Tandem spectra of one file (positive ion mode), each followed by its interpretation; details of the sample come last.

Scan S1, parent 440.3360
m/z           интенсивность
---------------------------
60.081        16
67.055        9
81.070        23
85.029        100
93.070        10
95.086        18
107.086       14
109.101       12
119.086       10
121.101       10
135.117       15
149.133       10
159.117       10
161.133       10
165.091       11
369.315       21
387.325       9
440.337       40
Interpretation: Fragments are those of a acylcarnitine. Mass fits CAR 18:2;O, C25H45NO5, as [M+H]+. Retention 286 s.
Fragment ions: 440.337 C25H46NO5+ (precursor); 165.091 C10H13O2+; 161.133 C12H17+; 159.117 C12H15+; 149.133 C11H17+; 135.117 C10H15+; 121.101 C9H13+; 119.086 C9H11+; 109.101 C8H13+; 107.086 C8H11+; 95.086 C7H11+; 93.070 C7H9+; 85.029 C4H5O2+; 81.070 C6H9+; 67.055 C5H7+; 60.081 C3H10N+

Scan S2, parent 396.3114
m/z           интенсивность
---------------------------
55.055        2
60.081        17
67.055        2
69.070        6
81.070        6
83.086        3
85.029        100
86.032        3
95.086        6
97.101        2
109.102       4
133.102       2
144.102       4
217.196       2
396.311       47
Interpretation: acylcarnitine; CAR 16:2; C23H41NO4; [M+H]+. Retention 288 s.
Fragment ions: 396.311 C23H42NO4+ (precursor); 95.086 C7H11+; 85.029 C4H5O2+; 81.070 C6H9+; 69.070 C5H9+; 60.081 C3H10N+

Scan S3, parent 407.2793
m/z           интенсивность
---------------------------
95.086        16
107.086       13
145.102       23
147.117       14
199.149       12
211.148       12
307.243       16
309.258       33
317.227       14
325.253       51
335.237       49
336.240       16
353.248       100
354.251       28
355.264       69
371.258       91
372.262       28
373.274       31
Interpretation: Ion formula C24H39O5+; adduct and structure open. Likely class: Steroids and steroid derivatives. Retention 289 s.
Fragment ions: 371.258 C24H35O3+ (loss of 2 H2O); 353.248 C24H33O2+ (loss of 3 H2O); 335.237 C24H31O+ (loss of H8O4); 325.253 C23H33O+ (loss of CH6O4); 317.227 C24H29+ (loss of H10O5); 309.258 C23H33+ (loss of CH6O5); 307.243 C23H31+ (loss of CH8O5); 211.148 C16H19+ (loss of C8H20O5); 199.149 C15H19+; 147.117 C11H15+; 145.102 C11H13+; 107.086 C8H11+; 95.086 C7H11+

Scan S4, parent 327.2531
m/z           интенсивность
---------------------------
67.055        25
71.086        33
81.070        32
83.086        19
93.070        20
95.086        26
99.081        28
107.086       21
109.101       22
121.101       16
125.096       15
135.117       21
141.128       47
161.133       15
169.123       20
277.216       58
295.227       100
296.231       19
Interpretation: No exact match. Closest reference: FA 18:1;O methyl ester ([M+H-H2O]+ 295.2632), shifted by +31.9898 (+O2). That gives C19H35O4+. The link is tentative. Retention 292 s.
Fragment ions: 295.227 C18H31O3+ (loss of CH4O); 277.216 C18H29O2+ (loss of CH6O2); 169.123 C10H17O2+ (loss of C9H18O2); 161.133 C12H17+ (loss of C7H18O4); 135.117 C10H15+ (loss of C9H20O4); 125.096 C8H13O+; 121.101 C9H13+; 109.101 C8H13+; 107.086 C8H11+; 95.086 C7H11+; 93.070 C7H9+; 83.086 C6H11+; 81.070 C6H9+; 71.086 C5H11+; 67.055 C5H7+

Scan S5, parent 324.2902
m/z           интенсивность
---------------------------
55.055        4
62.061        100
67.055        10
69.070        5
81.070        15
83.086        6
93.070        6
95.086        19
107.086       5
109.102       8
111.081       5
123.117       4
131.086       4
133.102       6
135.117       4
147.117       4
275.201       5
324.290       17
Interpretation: Ion formula C20H38NO2+; adduct and structure open. Likely class: Organonitrogen compounds. Retention 292 s.
Fragment ions: 324.290 C20H38NO2+ (precursor); 147.117 C11H15+ (loss of C9H23NO2); 135.117 C10H15+ (loss of C10H23NO2); 133.102 C10H13+ (loss of C10H25NO2); 123.117 C9H15+; 111.081 C7H11O+; 109.102 C8H13+; 107.086 C8H11+; 95.086 C7H11+; 93.070 C7H9+; 83.086 C6H11+; 81.070 C6H9+; 69.070 C5H9+; 67.055 C5H7+; 62.061 C2H8NO+; 55.055 C4H7+

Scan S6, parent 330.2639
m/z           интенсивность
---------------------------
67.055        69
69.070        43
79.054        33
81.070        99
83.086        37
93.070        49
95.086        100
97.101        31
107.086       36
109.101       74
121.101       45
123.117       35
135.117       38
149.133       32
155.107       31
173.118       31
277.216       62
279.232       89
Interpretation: C18H36NO4+; most likely C18H32O4 as [M+NH4]+. No structure assigned. Likely class: Fatty Acyls. Retention 293 s.
Fragment ions: 277.216 C18H29O2+ (loss of 2 H2O + NH3); 173.118 C9H17O3+ (loss of C9H19NO); 155.107 C9H15O2+ (loss of C9H21NO2); 149.133 C11H17+ (loss of C7H19NO4); 135.117 C10H15+ (loss of C8H21NO4); 123.117 C9H15+; 121.101 C9H13+; 109.101 C8H13+; 107.086 C8H11+; 97.101 C7H13+; 95.086 C7H11+; 93.070 C7H9+; 83.086 C6H11+; 81.070 C6H9+; 79.054 C6H7+; 69.070 C5H9+; 67.055 C5H7+

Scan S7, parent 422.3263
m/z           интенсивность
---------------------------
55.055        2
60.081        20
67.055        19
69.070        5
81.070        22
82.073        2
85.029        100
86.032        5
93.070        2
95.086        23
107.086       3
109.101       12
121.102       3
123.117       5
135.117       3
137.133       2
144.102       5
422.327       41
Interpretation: acylcarnitine; CAR 18:3; C25H43NO4; [M+H]+. Retention 297 s.
Fragment ions: 422.327 C25H44NO4+ (precursor); 144.102 C7H14NO2+; 123.117 C9H15+; 109.101 C8H13+; 95.086 C7H11+; 85.029 C4H5O2+; 81.070 C6H9+; 69.070 C5H9+; 67.055 C5H7+; 60.081 C3H10N+

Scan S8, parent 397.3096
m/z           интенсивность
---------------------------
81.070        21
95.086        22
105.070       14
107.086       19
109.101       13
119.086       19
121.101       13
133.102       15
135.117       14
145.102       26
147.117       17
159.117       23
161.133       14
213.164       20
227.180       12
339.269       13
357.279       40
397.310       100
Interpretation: Ion formula C27H41O2+; adduct and structure open. Likely class: Steroids and steroid derivatives. Retention 298 s.
Possible structures (probability): 0.22 3beta,7alpha-Dihydroxy-5-cholestenoate, CC(CCCC(C)C1CCC2C3C(O)C=C4CC(O)CCC4(C)C3CCC12C)C(=O)O as [M+H-2H2O]+; 0.04 CC(CCCC(C)C1CCC2C3C=CC4=CC(O)CCC4(C)C3CCC12C)C(=O)O as [M+H-H2O]+; 0.04 3beta,4beta-dihydroxycholest-5-en-26-oate, CC(CCCC(C)C1CCC2C3CC=C4C(O)C(O)CCC4(C)C3CCC12C)C(=O)O as [M+H-2H2O]+; 0.70 other
Fragment ions: 397.310 C27H41O2+ (precursor); 357.279 C24H37O2+ (loss of C3H4); 339.269 C24H35O+ (loss of C3H6O); 227.180 C17H23+ (loss of C10H18O2); 213.164 C16H21+ (loss of C11H20O2); 161.133 C12H17+; 159.117 C12H15+; 147.117 C11H15+; 145.102 C11H13+; 135.117 C10H15+; 133.102 C10H13+; 121.101 C9H13+; 119.086 C9H11+; 109.101 C8H13+; 107.086 C8H11+; 105.070 C8H9+; 95.086 C7H11+; 81.070 C6H9+

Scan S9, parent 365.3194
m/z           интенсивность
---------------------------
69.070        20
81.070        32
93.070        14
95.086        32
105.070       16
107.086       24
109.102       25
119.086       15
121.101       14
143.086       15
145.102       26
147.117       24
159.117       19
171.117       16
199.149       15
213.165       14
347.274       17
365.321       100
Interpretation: Ion formula C27H41+; adduct and structure open. Likely class: Steroids and steroid derivatives. Retention 300 s.
Possible structures for C27H44O2 [M+H-2H2O]+ (probability): 0.09 CC(C)=CCCC(C)C1CCC2C3C(O)C=C4CC(O)CCC4(C)C3CCC12C; 0.04 cholesta-5,7-dien-3beta,25-diol, CC(CCCC(C)(C)O)C1CCC2C3=CC=C4CC(O)CCC4(C)C3CCC21C; 0.87 other
Fragment ions: 365.321 C27H41+ (precursor); 213.165 C16H21+ (loss of C11H20); 199.149 C15H19+ (loss of C12H22); 171.117 C13H15+ (loss of C14H26); 159.117 C12H15+; 147.117 C11H15+; 145.102 C11H13+; 143.086 C11H11+; 121.101 C9H13+; 119.086 C9H11+; 109.102 C8H13+; 107.086 C8H11+; 105.070 C8H9+; 95.086 C7H11+; 93.070 C7H9+; 81.070 C6H9+; 69.070 C5H9+

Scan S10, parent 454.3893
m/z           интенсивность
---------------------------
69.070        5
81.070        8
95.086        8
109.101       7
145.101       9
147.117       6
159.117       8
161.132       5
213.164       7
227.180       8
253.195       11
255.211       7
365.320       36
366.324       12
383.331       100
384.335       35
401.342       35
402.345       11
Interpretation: [M+NH4]+ of C27H48O4: 5beta-cholestane-3alpha,7alpha,12alpha,26-tetrol, CC(CO)CCCC(C)C1CCC2C3C(O)CC4CC(O)CCC4(C)C3CC(O)C12C, or an isomer much like it. Likely class: Steroids and steroid derivatives. Retention 306 s.
Possible structures for C27H48O4 [M+NH4]+ (probability): 0.41 5beta-cholestane-3alpha,7alpha,12alpha,26-tetrol, CC(CO)CCCC(C)C1CCC2C3C(O)CC4CC(O)CCC4(C)C3CC(O)C12C; 0.05 5beta-Cholestane-3alpha,7alpha,12alpha,23-tetrol, CC(C)CC(O)CC(C)C1CCC2C3C(O)CC4CC(O)CCC4(C)C3CC(O)C12C; 0.04 Cholestane-3,7,12,25-tetrol, CC(CCCC(C)(C)O)C1CCC2C3C(O)CC4CC(O)CCC4(C)C3CC(O)C12C; 0.04 5alpha-Cholestane-3alpha,7alpha,16alpha,26-tetrol, CC(CO)CCCC(C)C1C(O)CC2C3C(O)CC4CC(O)CCC4(C)C3CCC21C; 0.03 5beta-cholestane-3alpha,7alpha,12alpha,24-tetrol, CC(C)C(O)CCC(C)C1CCC2C3C(O)CC4CC(O)CCC4(C)C3CC(O)C12C; 0.43 other
Fragment ions: 401.342 C27H45O2+ (loss of 2 H2O + NH3); 383.331 C27H43O+ (loss of H9NO3); 365.320 C27H41+ (loss of H11NO4); 227.180 C17H23+; 213.164 C16H21+; 161.132 C12H17+; 159.117 C12H15+; 147.117 C11H15+; 145.101 C11H13+; 109.101 C8H13+; 95.086 C7H11+; 81.070 C6H9+; 69.070 C5H9+

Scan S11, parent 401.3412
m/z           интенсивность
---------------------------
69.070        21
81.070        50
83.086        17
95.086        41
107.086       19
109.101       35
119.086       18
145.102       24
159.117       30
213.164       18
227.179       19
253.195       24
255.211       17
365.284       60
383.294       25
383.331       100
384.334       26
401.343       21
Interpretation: Ion formula C27H45O2+; adduct and structure open. Likely class: Steroids and steroid derivatives. Retention 306 s.
Possible structures for C27H44O2 [M+H]+ (probability): 0.08 cholesta-5,7-dien-3beta,25-diol, CC(CCCC(C)(C)O)C1CCC2C3=CC=C4CC(O)CCC4(C)C3CCC21C; 0.06 Calcidiol, C=C1CCC(O)CC1=CC=C1CCCC2(C)C1CCC2C(C)CCCC(C)(C)O; 0.04 CC(CO)CCCC(C)C1CCC2C3=CCC4CC(=O)CCC4(C)C3CCC21C; 0.82 other
Fragment ions: 401.343 C27H45O2+ (precursor); 383.331 C27H43O+ (loss of H2O); 255.211 C19H27+ (loss of C8H18O2); 227.179 C17H23+ (loss of C10H22O2); 213.164 C16H21+ (loss of C11H24O2); 159.117 C12H15+; 145.102 C11H13+; 119.086 C9H11+; 109.101 C8H13+; 107.086 C8H11+; 95.086 C7H11+; 83.086 C6H11+; 81.070 C6H9+; 69.070 C5H9+

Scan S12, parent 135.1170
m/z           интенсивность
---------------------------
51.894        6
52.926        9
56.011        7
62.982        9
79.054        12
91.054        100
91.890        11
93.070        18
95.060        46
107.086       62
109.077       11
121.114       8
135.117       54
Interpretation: Ion formula C10H15+; adduct and structure open. May be an in-source fragment. Retention 308 s.
Fragment ions: 135.117 C10H15+ (precursor); 107.086 C8H11+ (loss of C2H4); 93.070 C7H9+ (loss of C3H6); 91.054 C7H7+ (loss of C3H8); 79.054 C6H7+ (loss of C4H8)

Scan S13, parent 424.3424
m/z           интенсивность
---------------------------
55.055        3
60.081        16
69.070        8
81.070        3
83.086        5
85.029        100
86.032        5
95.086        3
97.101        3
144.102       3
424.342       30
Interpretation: Ion formula C25H46NO4+; adduct and structure open. Likely class: Fatty Acyls. Retention 310 s.
Fragment ions: 424.342 C25H46NO4+ (precursor); 85.029 C4H5O2+; 83.086 C6H11+; 69.070 C5H9+; 60.081 C3H10N+

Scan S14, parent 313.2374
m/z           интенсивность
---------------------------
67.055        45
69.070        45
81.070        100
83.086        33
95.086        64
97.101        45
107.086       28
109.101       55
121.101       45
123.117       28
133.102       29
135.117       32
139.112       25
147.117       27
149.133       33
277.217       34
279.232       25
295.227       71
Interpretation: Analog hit: FA 18:2;O | [M+H-H2O]+ | delta +34.0055 | +H2O2. That gives C18H33O4+. Suggests two hydroxyls across a double bond. Treat the relationship as a lead only. Retention 311 s.
Fragment ions: 295.227 C18H31O3+ (loss of H2O); 277.217 C18H29O2+ (loss of 2 H2O); 149.133 C11H17+ (loss of C7H16O4); 147.117 C11H15+ (loss of C7H18O4); 139.112 C9H15O+ (loss of C9H18O3); 135.117 C10H15+ (loss of C8H18O4); 133.102 C10H13+ (loss of C8H20O4); 123.117 C9H15+ (loss of C9H18O4); 121.101 C9H13+ (loss of C9H20O4); 109.101 C8H13+; 107.086 C8H11+; 97.101 C7H13+; 95.086 C7H11+; 83.086 C6H11+; 81.070 C6H9+; 69.070 C5H9+; 67.055 C5H7+

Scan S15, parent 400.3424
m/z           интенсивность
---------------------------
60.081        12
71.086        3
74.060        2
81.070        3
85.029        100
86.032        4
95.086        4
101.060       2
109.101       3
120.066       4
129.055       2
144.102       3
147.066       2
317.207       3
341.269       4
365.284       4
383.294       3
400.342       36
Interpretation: acylcarnitine; CAR 16:0; C23H45NO4; [M+H]+. Retention 320 s.
Fragment ions: 400.342 C23H46NO4+ (precursor); 341.269 C20H37O4+ (loss of C3H9N); 85.029 C4H5O2+; 60.081 C3H10N+

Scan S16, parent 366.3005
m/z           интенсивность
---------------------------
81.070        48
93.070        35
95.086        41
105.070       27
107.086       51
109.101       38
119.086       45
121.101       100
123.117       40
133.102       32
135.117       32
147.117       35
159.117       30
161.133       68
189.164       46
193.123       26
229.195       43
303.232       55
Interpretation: C22H40NO3+; most likely C22H36O3 as [M+NH4]+. No structure assigned. Retention 320 s.
Fragment ions: 303.232 C20H31O2+ (loss of C2H9NO); 193.123 C12H17O2+ (loss of C10H23NO); 189.164 C14H21+ (loss of C8H19NO3); 161.133 C12H17+; 159.117 C12H15+; 147.117 C11H15+; 135.117 C10H15+; 133.102 C10H13+; 123.117 C9H15+; 121.101 C9H13+; 119.086 C9H11+; 109.101 C8H13+; 107.086 C8H11+; 105.070 C8H9+; 95.086 C7H11+; 93.070 C7H9+; 81.070 C6H9+

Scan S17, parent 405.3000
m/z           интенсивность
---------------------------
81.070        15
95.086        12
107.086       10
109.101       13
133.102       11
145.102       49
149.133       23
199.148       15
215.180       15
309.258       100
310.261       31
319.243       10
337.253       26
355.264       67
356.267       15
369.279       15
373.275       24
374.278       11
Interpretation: Putatively methyl (3alpha)-3-hydroxy-12-oxocholan-24-oate (C25H40O4, [M+H]+): C1CC2CC(O)CCC2(C)C2CC(=O)C3(C)C(C(C)CCC(=O)OC)CCC3C12. Compound class: Lipids and lipid-like molecules / Steroids and steroid derivatives. Retention 327 s.
Fragment ions: 373.275 C24H37O3+ (loss of CH4O); 369.279 C25H37O2+ (loss of 2 H2O); 355.264 C24H35O2+ (loss of CH6O2); 337.253 C24H33O+ (loss of CH8O3); 319.243 C24H31+ (loss of CH10O4); 309.258 C23H33+ (loss of C2H8O4); 215.180 C16H23+ (loss of C9H18O4); 199.148 C15H19+; 149.133 C11H17+; 145.102 C11H13+; 133.102 C10H13+; 109.101 C8H13+; 107.086 C8H11+; 95.086 C7H11+; 81.070 C6H9+

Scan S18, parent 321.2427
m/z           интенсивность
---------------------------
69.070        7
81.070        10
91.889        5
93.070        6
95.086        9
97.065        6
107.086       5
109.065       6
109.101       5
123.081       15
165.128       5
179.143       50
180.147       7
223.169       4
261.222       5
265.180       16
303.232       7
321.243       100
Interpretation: Ion formula C20H33O3+; adduct and structure open. Retention 327 s.
Fragment ions: 321.243 C20H33O3+ (precursor); 303.232 C20H31O2+ (loss of H2O); 265.180 C16H25O3+ (loss of C4H8); 261.222 C18H29O+ (loss of C2H4O2); 223.169 C14H23O2+ (loss of C6H10O); 179.143 C12H19O+ (loss of C8H14O2); 165.128 C11H17O+ (loss of C9H16O2); 123.081 C8H11O+ (loss of C12H22O2); 109.101 C8H13+; 109.065 C7H9O+; 107.086 C8H11+; 97.065 C6H9O+; 95.086 C7H11+; 93.070 C7H9+; 81.070 C6H9+; 69.070 C5H9+

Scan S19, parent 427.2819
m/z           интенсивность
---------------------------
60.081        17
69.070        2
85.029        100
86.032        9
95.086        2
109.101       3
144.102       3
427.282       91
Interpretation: [M+Na]+ of C25H40O4: methyl (3alpha)-3-hydroxy-12-oxocholan-24-oate, COC(=O)CCC(C)C1CCC2C3CCC4CC(O)CCC4(C)C3CC(=O)C12C, or an isomer much like it. Likely class: Steroids and steroid derivatives. Another ion of the same compound would help confirm this. Retention 328 s.
Fragment ions: 427.282 C25H40NaO4+ (precursor); 85.029 C4H5O2+

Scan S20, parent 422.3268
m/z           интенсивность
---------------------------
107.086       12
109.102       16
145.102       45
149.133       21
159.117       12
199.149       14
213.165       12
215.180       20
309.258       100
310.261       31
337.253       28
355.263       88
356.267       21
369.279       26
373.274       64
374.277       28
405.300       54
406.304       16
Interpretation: Ion formula C25H44NO4+; adduct and structure open. Likely class: Steroids and steroid derivatives. Retention 328 s.
Fragment ions: 405.300 C25H41O4+ (loss of NH3); 373.274 C24H37O3+ (loss of CH7NO); 369.279 C25H37O2+ (loss of 2 H2O + NH3); 355.263 C24H35O2+ (loss of CH9NO2); 337.253 C24H33O+ (loss of CH11NO3); 309.258 C23H33+ (loss of C2H11NO4); 215.180 C16H23+; 213.165 C16H21+; 199.149 C15H19+; 159.117 C12H15+; 149.133 C11H17+; 145.102 C11H13+; 109.102 C8H13+; 107.086 C8H11+

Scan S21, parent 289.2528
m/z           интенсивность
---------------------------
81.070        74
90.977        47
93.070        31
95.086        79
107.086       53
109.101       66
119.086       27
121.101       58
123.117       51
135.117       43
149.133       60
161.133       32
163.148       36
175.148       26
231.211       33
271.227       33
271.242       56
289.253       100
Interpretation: Ion formula C20H33O+; adduct and structure open. Retention 329 s.
Fragment ions: 289.253 C20H33O+ (precursor); 271.242 C20H31+ (loss of H2O); 231.211 C17H27+ (loss of C3H6O); 175.148 C13H19+ (loss of C7H14O); 163.148 C12H19+ (loss of C8H14O); 161.133 C12H17+ (loss of C8H16O); 149.133 C11H17+ (loss of C9H16O); 135.117 C10H15+ (loss of C10H18O); 123.117 C9H15+ (loss of C11H18O); 121.101 C9H13+ (loss of C11H20O); 119.086 C9H11+ (loss of C11H22O); 109.101 C8H13+ (loss of C12H20O); 107.086 C8H11+ (loss of C12H22O); 95.086 C7H11+ (loss of C13H22O); 93.070 C7H9+ (loss of C13H24O); 81.070 C6H9+

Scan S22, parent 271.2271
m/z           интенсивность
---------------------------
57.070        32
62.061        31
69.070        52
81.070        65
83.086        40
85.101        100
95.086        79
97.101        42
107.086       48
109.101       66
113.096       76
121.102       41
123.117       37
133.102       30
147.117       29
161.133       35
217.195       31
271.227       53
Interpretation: Ion formula C16H31O3+; adduct and structure open. Likely class: Fatty Acyls. Retention 330 s.
Fragment ions: 271.227 C16H31O3+ (precursor); 217.195 C16H25+ (loss of 3 H2O); 147.117 C11H15+ (loss of C5H16O3); 133.102 C10H13+ (loss of C6H18O3); 123.117 C9H15+ (loss of C7H16O3); 121.102 C9H13+ (loss of C7H18O3); 113.096 C7H13O+ (loss of C9H18O2); 109.101 C8H13+ (loss of C8H18O3); 107.086 C8H11+ (loss of C8H20O3); 97.101 C7H13+ (loss of C9H18O3); 95.086 C7H11+ (loss of C9H20O3); 85.101 C6H13+ (loss of C10H18O3); 83.086 C6H11+ (loss of C10H20O3); 81.070 C6H9+ (loss of C10H22O3); 69.070 C5H9+; 57.070 C4H9+

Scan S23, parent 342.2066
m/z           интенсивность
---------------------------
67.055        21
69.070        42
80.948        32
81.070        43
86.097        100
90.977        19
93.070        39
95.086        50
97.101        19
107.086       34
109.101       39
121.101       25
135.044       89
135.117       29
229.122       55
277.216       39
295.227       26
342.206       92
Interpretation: Ion formula C21H28NO3+; adduct and structure open. Likely class: Benzodioxoles. Retention 330 s.
Fragment ions: 342.206 C21H28NO3+ (precursor); 229.122 C15H17O2+ (loss of C6H11NO); 135.117 C10H15+; 135.044 C8H7O2+; 121.101 C9H13+; 109.101 C8H13+; 107.086 C8H11+; 97.101 C7H13+; 95.086 C7H11+; 93.070 C7H9+; 86.097 C5H12N+; 81.070 C6H9+; 69.070 C5H9+; 67.055 C5H7+

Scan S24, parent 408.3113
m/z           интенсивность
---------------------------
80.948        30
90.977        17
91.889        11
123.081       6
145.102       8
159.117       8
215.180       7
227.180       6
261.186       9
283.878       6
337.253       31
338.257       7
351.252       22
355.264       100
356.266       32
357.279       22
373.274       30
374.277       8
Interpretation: C24H42NO4+; most likely C24H38O4 as [M+NH4]+. No structure assigned. Likely class: Steroids and steroid derivatives. Retention 333 s.
Possible structures for C24H38O4 [M+NH4]+ (probability): 0.30 3a,7k-chenodeoxy-cholic-acid, CC(CCC(=O)O)C1CCC2C3C(=O)CC4CC(O)CCC4(C)C3CCC12C; 0.17 7alpha-hydroxy-3-oxo-5beta-cholan-24-oate, CC(CCC(=O)O)C1CCC2C3C(O)CC4CC(=O)CCC4(C)C3CCC12C; 0.05 Apocholic acid, CC(CCC(=O)O)C1CCC2=C3CCC4CC(O)CCC4(C)C3CC(O)C21C; 0.03 CC(CCC(=O)O)C1CCC2C3CC(=O)C4CC(O)CCC4(C)C3CCC12C; 0.45 other
Fragment ions: 373.274 C24H37O3+ (loss of H2O + NH3); 355.264 C24H35O2+ (loss of 2 H2O + NH3); 337.253 C24H33O+ (loss of H9NO3); 261.186 C17H25O2+ (loss of C7H17NO2); 215.180 C16H23+ (loss of C8H19NO4); 159.117 C12H15+; 145.102 C11H13+; 123.081 C8H11O+

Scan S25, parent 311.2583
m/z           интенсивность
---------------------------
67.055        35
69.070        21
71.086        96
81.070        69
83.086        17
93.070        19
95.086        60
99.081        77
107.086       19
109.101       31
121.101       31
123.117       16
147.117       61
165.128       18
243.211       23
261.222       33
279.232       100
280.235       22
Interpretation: Ion formula C19H35O3+; adduct and structure open. Likely class: Fatty Acyls. Retention 336 s.
Fragment ions: 279.232 C18H31O2+ (loss of CH4O); 261.222 C18H29O+ (loss of CH6O2); 243.211 C18H27+ (loss of CH8O3); 165.128 C11H17O+ (loss of C8H18O2); 147.117 C11H15+ (loss of C8H20O3); 123.117 C9H15+ (loss of C10H20O3); 121.101 C9H13+ (loss of C10H22O3); 109.101 C8H13+; 107.086 C8H11+; 99.081 C6H11O+; 95.086 C7H11+; 93.070 C7H9+; 83.086 C6H11+; 81.070 C6H9+; 71.086 C5H11+; 69.070 C5H9+; 67.055 C5H7+

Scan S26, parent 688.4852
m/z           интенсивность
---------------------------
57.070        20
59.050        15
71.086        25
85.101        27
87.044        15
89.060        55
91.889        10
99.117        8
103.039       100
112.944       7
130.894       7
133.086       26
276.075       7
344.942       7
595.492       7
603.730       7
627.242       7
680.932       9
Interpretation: C33H70NO13+; most likely C33H66O13 as [M+NH4]+. No structure assigned. Likely class: Carboxylic acids and derivatives. Retention 339 s.
Possible structures for C33H66O13 [M+NH4]+ (probability): 0.19 CCCCCCCCCCCOCCOCCOCCOCCOCCOCCOCCOCCOCCOCCOCC(=O)O (in silico); 0.81 other
Fragment ions: 133.086 C6H13O3+; 103.039 C4H7O3+; 99.117 C7H15+; 89.060 C4H9O2+; 87.044 C4H7O2+; 85.101 C6H13+; 71.086 C5H11+; 59.050 C3H7O+; 57.070 C4H9+

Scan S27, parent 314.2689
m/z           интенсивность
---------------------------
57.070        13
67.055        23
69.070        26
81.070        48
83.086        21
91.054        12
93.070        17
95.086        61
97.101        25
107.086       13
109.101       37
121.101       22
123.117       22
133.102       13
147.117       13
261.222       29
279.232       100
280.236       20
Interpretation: Ion formula C18H36NO3+; adduct and structure open. Retention 343 s.
Fragment ions: 279.232 C18H31O2+ (loss of H2O + NH3); 261.222 C18H29O+ (loss of 2 H2O + NH3); 147.117 C11H15+ (loss of C7H21NO3); 133.102 C10H13+ (loss of C8H23NO3); 123.117 C9H15+ (loss of C9H21NO3); 121.101 C9H13+ (loss of C9H23NO3); 109.101 C8H13+; 107.086 C8H11+; 97.101 C7H13+; 95.086 C7H11+; 93.070 C7H9+; 91.054 C7H7+; 83.086 C6H11+; 81.070 C6H9+; 69.070 C5H9+; 67.055 C5H7+; 57.070 C4H9+

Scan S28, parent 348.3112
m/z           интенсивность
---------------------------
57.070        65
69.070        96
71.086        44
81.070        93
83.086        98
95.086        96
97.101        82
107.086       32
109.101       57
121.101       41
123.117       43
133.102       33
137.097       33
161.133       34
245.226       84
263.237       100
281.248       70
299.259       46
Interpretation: C19H42NO4+; most likely C19H38O4 as [M+NH4]+. No structure assigned. Likely class: Fatty Acyls. Retention 344 s.
Possible structures for C19H38O4 [M+NH4]+ (probability): 0.23 9-hydroxy-10-methoxyoctadecanoic acid, CCCCCCCCC(OC)C(O)CCCCCCCC(=O)O; 0.08 methyl 9,18-dihydroxyoctadecanoate, COC(=O)CCCCCCCC(O)CCCCCCCCCO; 0.07 10-hydroxy-9-methoxyoctadecanoic acid, CCCCCCCCC(O)C(CCCCCCCC(=O)O)OC; 0.04 methyl 10,18-dihydroxyoctadecanoate, COC(=O)CCCCCCCCC(O)CCCCCCCCO; 0.58 other
Fragment ions: 299.259 C18H35O3+ (loss of CH7NO); 281.248 C18H33O2+ (loss of CH9NO2); 263.237 C18H31O+ (loss of CH11NO3); 245.226 C18H29+ (loss of CH13NO4); 161.133 C12H17+ (loss of C7H25NO4); 137.097 C9H13O+; 133.102 C10H13+; 123.117 C9H15+; 121.101 C9H13+; 109.101 C8H13+; 107.086 C8H11+; 97.101 C7H13+; 95.086 C7H11+; 83.086 C6H11+; 81.070 C6H9+; 71.086 C5H11+; 69.070 C5H9+; 57.070 C4H9+

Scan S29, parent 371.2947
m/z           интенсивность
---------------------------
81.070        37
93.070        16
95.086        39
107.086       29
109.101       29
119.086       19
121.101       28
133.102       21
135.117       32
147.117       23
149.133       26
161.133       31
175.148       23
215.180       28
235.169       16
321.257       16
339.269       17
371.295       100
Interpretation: Ion formula C25H39O2+; adduct and structure open. Likely class: Steroids and steroid derivatives. Retention 345 s.
Fragment ions: 371.295 C25H39O2+ (precursor); 339.269 C24H35O+ (loss of CH4O); 321.257 C24H33+ (loss of CH6O2); 235.169 C15H23O2+ (loss of C10H16); 215.180 C16H23+ (loss of C9H16O2); 175.148 C13H19+ (loss of C12H20O2); 161.133 C12H17+; 149.133 C11H17+; 147.117 C11H15+; 135.117 C10H15+; 133.102 C10H13+; 121.101 C9H13+; 119.086 C9H11+; 109.101 C8H13+; 107.086 C8H11+; 95.086 C7H11+; 93.070 C7H9+; 81.070 C6H9+

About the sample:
Organism or sample type: Homo sapiens
MS platform: Q Exactive
Preparation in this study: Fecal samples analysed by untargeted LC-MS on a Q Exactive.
Material: feces
Clinical group: inflammatory bowel disease
Dataset: IBD Stool Samples Metabolomics
